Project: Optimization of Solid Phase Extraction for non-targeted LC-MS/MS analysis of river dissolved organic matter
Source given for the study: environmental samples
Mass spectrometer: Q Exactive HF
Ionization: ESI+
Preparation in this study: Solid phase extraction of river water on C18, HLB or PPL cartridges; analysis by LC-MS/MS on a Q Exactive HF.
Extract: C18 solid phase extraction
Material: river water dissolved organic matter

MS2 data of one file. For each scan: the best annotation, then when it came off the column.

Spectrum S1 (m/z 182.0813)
63.0076[2]
116.9663[11]
124.0758[36] "C7H10NO+ loss of C2H2O2"
136.0757[100] "C8H10NO+ loss of CH2O2"
139.9824[14]
140.0706[3]
156.9977[4]
164.0705[80] "C9H10NO2+ loss of H2O"
Annotation: The ion is C9H12NO3+. tR 3.66 min.

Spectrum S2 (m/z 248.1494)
71.0499[4]
72.0813[5] "C4H10N+ loss of C7H12O5"
86.0601[4] "C4H8NO+ loss of C7H14O4"
102.0552[4] "C4H8NO2+ loss of C7H14O3"
114.0551[6] "C5H8NO2+ loss of C6H14O3"
128.0705[4]
156.1018[32] "C8H14NO2+ loss of C3H8O3"
184.0969[100] "C9H14NO3+ loss of C2H8O2"
202.1073[30] "C9H16NO4+ loss of C2H6O"
219.8829[6]
230.0256[6]
230.0806[4]
230.1157[4]
230.1385[6] "C11H20NO4+ loss of H2O"
Annotation: Likely formula C11H21NO5 ([M+H]+, ion C11H22NO5+). Class: Carboxylic acids and derivatives. tR 3.29 min.

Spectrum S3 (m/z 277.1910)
57.0706[3]
85.1015[4] "C6H13+ loss of C10H12N2O2"
93.0697[2]
94.0657[8] "C6H8N+ loss of C10H17NO2"
130.0651[3]
143.0855[2]
145.1011[3]
147.0915[7] "C9H11N2+ loss of C7H14O2"
148.0756[3] "C9H10NO+ loss of C7H15NO"
157.1013[4] "C12H13+ loss of C4H12N2O2"
160.0758[3] "C10H10NO+ loss of C6H15NO"
171.1164[2]
175.0869[50] "C10H11N2O+ loss of C6H14O"
176.0706[26] "C10H10NO2+ loss of C6H15N"
185.0957[5] "C13H13O+ loss of C3H12N2O"
185.1328[2]
189.0908[2]
189.1269[2]
193.0973[75] "C10H13N2O2+ loss of C6H12"
203.0820[2]
203.1068[3]
213.0902[2]
217.0861[3]
217.1216[3]
231.1021[5]
231.1391[3]
259.1343[2]
277.1909[100] "precursor"
Annotation: Likely formula C16H24N2O2 ([M+H]+, ion C16H25N2O2+). tR 3.88 min.

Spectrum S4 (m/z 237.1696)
55.9351[5]
57.0342[3]
59.0498[100] "C3H7O+ loss of C8H18O4"
103.0756[20] "C5H11O2+ loss of C6H14O3"
121.0279[2]
173.0966[2]
183.9123[4]
201.9226[4]
209.0958[2]
213.9218[10]
Annotation: Likely formula C11H24O5 ([M+H]+, ion C11H25O5+). Class: Organooxygen compounds. tR 3.01 min.

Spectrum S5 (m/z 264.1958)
58.0658[30] "C3H8N+"
91.0546[100] "C7H7+ loss of C9H19NO2"
105.0580[2]
119.0851[2]
135.0917[4]
172.1331[39] "C9H18NO2+ loss of C7H8"
264.1956[75] "precursor"
Annotation: Likely formula C16H26NO2 ([M]+, ion C16H26NO2+). Class: Benzene and substituted derivatives. tR 3.01 min.
Chance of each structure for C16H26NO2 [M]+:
- C[N+](C)(CCCCCCC(=O)O)Cc1ccccc1 (in silico) (18%)
- something else (82%)

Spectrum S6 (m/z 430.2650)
70.9943[5]
74.0971[33]
87.0447[26] "C4H7O2+"
89.0602[100] "C4H9O2+"
113.0600[43] "C6H9O2+"
133.0862[49] "C6H13O3+"
177.1120[8] "C8H17O4+"
203.0659[4]
219.9621[7]
219.9842[10]
395.2292[5] "C18H35O9+ loss of H2O + NH3"
Annotation: The ion is C18H40NO10+. tR 3.56 min.

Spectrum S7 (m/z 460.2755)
55.0008[3]
55.0185[5] "C3H3O+"
71.9138[4]
73.0290[19] "C3H5O2+"
74.0970[22]
89.0603[18] "C4H9O2+"
99.0446[100] "C5H7O2+"
117.0551[19] "C5H9O3+"
133.0859[5] "C6H13O3+"
161.0806[10] "C7H13O4+"
222.2434[8]
378.1874[4]
382.1269[4]
425.2310[4]
Annotation: The ion is C19H42NO11+. tR 3.46 min.

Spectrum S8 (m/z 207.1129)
79.9586[2]
82.0655[12] "C5H8N+ loss of C6H7NO2"
119.0855[5] "C9H11+ loss of C2H4N2O2"
147.1160[3]
149.0958[8] "C10H13O+ loss of CH2N2O"
151.1232[5] "C9H15N2+ loss of C2O2"
161.1076[29] "C10H13N2+ loss of CH2O2"
179.1181[63] "C10H15N2O+ loss of CO"
207.1134[100] "precursor"
Annotation: The ion is C11H15N2O2+. tR 3.01 min.
Chance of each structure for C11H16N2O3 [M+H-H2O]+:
- O=C(O)C1CCCN1C(=O)C1=NCCCC1 (in silico) (13%)
- something else (87%)

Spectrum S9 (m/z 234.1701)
56.9591[2]
57.0707[2]
58.0658[17] "C3H8N+ loss of C8H16O4"
59.0498[15] "C3H7O+ loss of C8H17NO3"
73.0290[5] "C3H5O2+ loss of C8H19NO2"
74.0244[2]
85.0655[4]
86.0606[28] "C4H8NO+ loss of C7H16O3"
87.0810[5] "C5H11O+ loss of C6H13NO3"
96.0814[2]
102.0554[7] "C4H8NO2+ loss of C7H16O2"
103.0759[5] "C5H11O2+ loss of C6H13NO2"
104.1073[43] "C5H14NO+ loss of C6H10O3"
124.0759[5] "C7H10NO+ loss of C4H14O3"
128.0790[2]
130.0859[2]
152.1071[3]
170.1177[6] "C9H16NO2+ loss of C2H8O2"
188.1281[100] "C9H18NO3+ loss of C2H6O"
216.0659[2]
216.1025[2]
216.1595[6] "C11H22NO3+ loss of H2O"
234.1689[3] "precursor"
Annotation: The ion is C11H24NO4+. Class: Organooxygen compounds. tR 3.25 min.

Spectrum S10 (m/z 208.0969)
55.0549[16] "C4H7+ loss of C7H7NO3"
80.0499[8] "C5H6N+ loss of C6H8O3"
83.0496[7] "C5H7O+ loss of C6H7NO2"
84.0813[28] "C5H10N+ loss of C6H4O3"
101.0602[17] "C5H9O2+ loss of C6H5NO"
108.0449[32] "C6H6NO+ loss of C5H8O2"
112.0760[100] "C6H10NO+ loss of C5H4O2"
120.0559[15]
120.0809[16] "C8H10N+ loss of C3H4O3"
122.0601[9] "C7H8NO+ loss of C4H6O2"
140.0705[23] "C7H10NO2+ loss of C4H4O"
148.0755[7] "C9H10NO+ loss of C2H4O2"
150.0907[4] "C9H12NO+ loss of C2H2O2"
162.0549[4]
162.0909[8] "C10H12NO+ loss of CH2O2"
166.0503[16] "C8H8NO3+ loss of C3H6"
180.0649[5] "C9H10NO3+ loss of C2H4"
180.1016[12] "C10H14NO2+ loss of CO"
184.9687[3]
190.0488[3]
190.0860[10] "C11H12NO2+ loss of H2O"
208.0964[22] "precursor"
Annotation: The ion is C11H14NO3+. tR 3.47 min.

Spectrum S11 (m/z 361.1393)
69.0342[4]
74.0970[3]
119.0854[3]
123.0805[3]
143.0817[13] "C6H11N2O2+"
159.0803[5] "C11H11O+"
173.0976[3]
178.0869[6] "C10H12NO2+ loss of C8H9NO4"
185.1074[6] "C12H13N2+ loss of C6H8O6"
199.1230[13] "C13H15N2+ loss of C5H6O6"
200.0945[11] "C12H12N2O+•"
213.1018[8] "C13H13N2O+ loss of C5H8O5"
213.1268[4]
227.1168[13]
227.1409[4]
228.0900[4]
241.0966[7] "C14H13N2O2+ loss of C4H8O4"
241.1234[4]
245.1274[3]
255.1128[37] "C15H15N2O2+ loss of C3H6O4"
271.1053[4]
273.1232[100] "C15H17N2O3+ loss of C3H4O3"
283.1071[33] "C16H15N2O3+ loss of C2H6O3"
289.1621[13]
301.1174[46]
315.1320[7]
333.1424[12]
343.1271[9]
Annotation: Likely formula C18H20N2O6 ([M+H]+, ion C18H21N2O6+). tR 3.80 min.
Chance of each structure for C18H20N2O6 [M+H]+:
- CC1=C(CCC(=O)O)C(=Cc2[nH]c(C=O)c(C)c2CCC(=O)O)NC1=O (in silico) (9%)
- Cc1c(-c2[nH]c(C=O)c(CCC(=O)O)c2C)[nH]c(C=O)c1CCC(=O)O (in silico) (3%)
- Cc1c(C=O)[nH]c(-c2[nH]c(C=O)c(C)c2CCC(=O)O)c1CCC(=O)O (in silico) (3%)
- something else (85%)

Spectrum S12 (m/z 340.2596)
69.0705[11] "C5H9+"
73.0654[1]
74.0968[2]
79.0546[3]
96.0812[50] "C6H10N+"
97.0649[3]
113.1076[25] "C6H13N2+"
114.0916[58] "C6H12NO+"
115.0754[3]
208.1796[2]
209.1648[86] "C12H21N2O+ loss of C6H13NO2"
210.1499[1]
219.8157[3]
226.1911[10] "C12H24N3O+ loss of C6H10O2"
227.1753[38] "C12H23N2O2+ loss of C6H11NO"
228.1601[4] "C12H22NO3+ loss of C6H12N2"
303.3333[1]
322.2487[100] "C18H32N3O2+ loss of H2O"
340.2592[71] "precursor"
Annotation: The ion is C18H34N3O3+. Class: Lactams. tR 3.05 min.

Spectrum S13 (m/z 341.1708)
74.0972[8] "C4H12N+"
83.0860[9] "C6H11+"
88.9180[4]
91.0579[5]
126.0914[11] "C7H12NO+"
138.0554[14] "C7H8NO2+"
140.0855[5]
152.0710[8] "C8H10NO2+ loss of C8H15NO4"
165.0914[5] "C10H13O2+ loss of C6H12N2O4"
180.0656[100] "C9H10NO3+ loss of C7H15NO3"
198.0759[43] "C9H12NO4+ loss of C7H13NO2"
Annotation: The ion is C16H25N2O6+. tR 3.37 min.

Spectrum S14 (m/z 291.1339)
98.0599[11] "C5H8NO+ loss of C10H11NO3"
116.0706[22] "C5H10NO2+ loss of C10H9NO2"
132.0797[4]
144.0808[22] "C10H10N+ loss of C5H9NO4"
170.0596[9] "C11H8NO+ loss of C4H11NO3"
188.0705[100] "C11H10NO2+ loss of C4H9NO2"
219.8094[11]
255.1083[3]
273.1228[11] "C15H17N2O3+ loss of H2O"
291.1321[31] "precursor"
Annotation: Likely formula C15H18N2O4 ([M+H]+, ion C15H19N2O4+). Class: Indoles and derivatives. tR 2.96 min.

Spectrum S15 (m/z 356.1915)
59.0498[8] "C3H7O+"
74.0971[13]
87.0444[16] "C4H7O2+"
89.0601[18] "C4H9O2+"
103.0393[100] "C4H7O3+"
113.0596[10] "C6H9O2+"
133.0866[8] "C6H13O3+"
147.0650[7] "C6H11O4+"
161.9339[4]
207.1226[5] "C9H19O5+ loss of C5H11NO4"
218.7484[16]
303.3122[5]
303.9256[4]
Annotation: Likely formula C14H26O9 ([M+NH4]+, ion C14H30NO9+). Class: Carboxylic acids and derivatives. tR 3.13 min.

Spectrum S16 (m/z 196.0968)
55.0184[3]
79.0841[3]
86.9104[2]
92.9567[2]
108.0811[100] "C7H10N+ loss of C3H4O3"
114.1281[4]
136.0757[16] "C8H10NO+ loss of C2H4O2"
136.9924[2]
137.0834[4]
150.0913[8] "C9H12NO+ loss of CH2O2"
152.0704[3]
168.1024[5] "C9H14NO2+ loss of CO"
178.0867[4] "C10H12NO2+ loss of H2O"
196.0966[87] "precursor"
Annotation: Likely formula C10H13NO3 ([M+H]+, ion C10H14NO3+). tR 3.83 min.
Chance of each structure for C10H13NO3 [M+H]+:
- 3-(5-formyl-2,4-dimethyl-1H-pyrrol-3-yl)propanoic acid, Cc1[nH]c(C=O)c(C)c1CCC(=O)O (47%)
- 3-(2-formyl-4,5-dimethyl-1H-pyrrol-3-yl)propanoic acid, Cc1[nH]c(C=O)c(CCC(=O)O)c1C (4%)
- 3-(4-ethyl-5-formyl-1H-pyrrol-3-yl)propanoic acid, CCc1c(CCC(=O)O)c[nH]c1C=O (3%)
- 3-(3-formyl-2,4-dimethylpyrrol-1-yl)propanoic acid, Cc1cn(CCC(=O)O)c(C)c1C=O (3%)
- something else (43%)

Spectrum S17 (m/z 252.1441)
59.0498[5] "C3H7O+ loss of C7H15NO5"
69.0705[26] "C5H9+ loss of C5H13NO6"
97.0650[7] "C6H9O+ loss of C4H13NO5"
103.0393[26] "C4H7O3+ loss of C6H15NO3"
104.1073[17]
115.0754[10] "C6H11O2+ loss of C4H11NO4"
131.1064[7] "C7H15O2+ loss of C3H7NO4"
159.1016[100] "C8H15O3+ loss of C2H7NO3"
218.8332[14]
Annotation: Likely formula C10H18O6 ([M+NH4]+, ion C10H22NO6+). tR 4.03 min.

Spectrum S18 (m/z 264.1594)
58.0658[17] "C3H8N+"
91.0548[6] "C7H7+ loss of C8H15NO3"
93.0701[7] "C7H9+ loss of C8H13NO3"
103.0218[5]
105.0702[6] "C8H9+ loss of C7H13NO3"
119.0859[11] "C9H11+ loss of C6H11NO3"
131.0851[5] "C10H11+ loss of C5H11NO3"
136.0759[5] "C8H10NO+ loss of C7H12O2"
137.1250[5]
143.0862[7] "C11H11+ loss of C4H11NO3"
169.1011[8] "C13H13+ loss of C2H9NO3"
177.0914[9] "C11H13O2+ loss of C4H9NO"
183.1158[8]
185.0968[7] "C13H13O+ loss of C2H9NO2"
186.1270[10] "C13H16N+ loss of C2H6O3"
187.1111[7] "C13H15O+ loss of C2H7NO2"
200.1434[42] "C14H18N+ loss of CH2O2 + H2O"
201.1267[8] "C14H17O+ loss of CH5NO2"
218.1543[6] "C14H20NO+ loss of CH2O2"
228.1384[53] "C15H18NO+ loss of 2 H2O"
229.1218[13] "C15H17O2+ loss of H2O + NH3"
246.1492[100] "C15H20NO2+ loss of H2O"
264.1595[40] "precursor"
Annotation: Likely formula C15H21NO3 ([M+H]+, ion C15H22NO3+). tR 3.43 min.

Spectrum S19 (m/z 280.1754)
57.0341[8] "C3H5O+"
59.0498[100] "C3H7O+"
74.0970[30]
75.0446[30] "C3H7O2+"
90.0630[5]
103.0754[17] "C5H11O2+ loss of C7H15NO4"
115.0756[35] "C6H11O2+ loss of C6H15NO4"
131.0702[40] "C6H11O3+ loss of C6H15NO3"
133.0859[9] "C6H13O3+ loss of C6H13NO3"
163.0374[6]
188.0792[5]
218.8354[25]
Annotation: The ion is C12H26NO6+. tR 3.81 min.

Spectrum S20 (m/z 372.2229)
55.0186[5] "C3H3O+"
67.0560[3]
73.0289[22] "C3H5O2+"
73.0474[3]
74.0969[11]
89.0601[14] "C4H9O2+"
91.0580[7]
99.0444[100] "C5H7O2+"
103.0388[4]
117.0546[16] "C5H9O3+"
161.0812[4]
220.7758[11]
246.7749[3]
261.2273[3]
269.8648[4]
331.2673[3]
Annotation: Likely formula C15H30O9 ([M+NH4]+, ion C15H34NO9+). Class: Carboxylic acids and derivatives. tR 2.94 min.
Chance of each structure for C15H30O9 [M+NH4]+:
- O=C(O)CCOCCOCCOCCOCCOCCOCCO (30%)
- O=C(CCOCCOCCOCCO)OCCOCCOCCO (in silico) (8%)
- something else (62%)
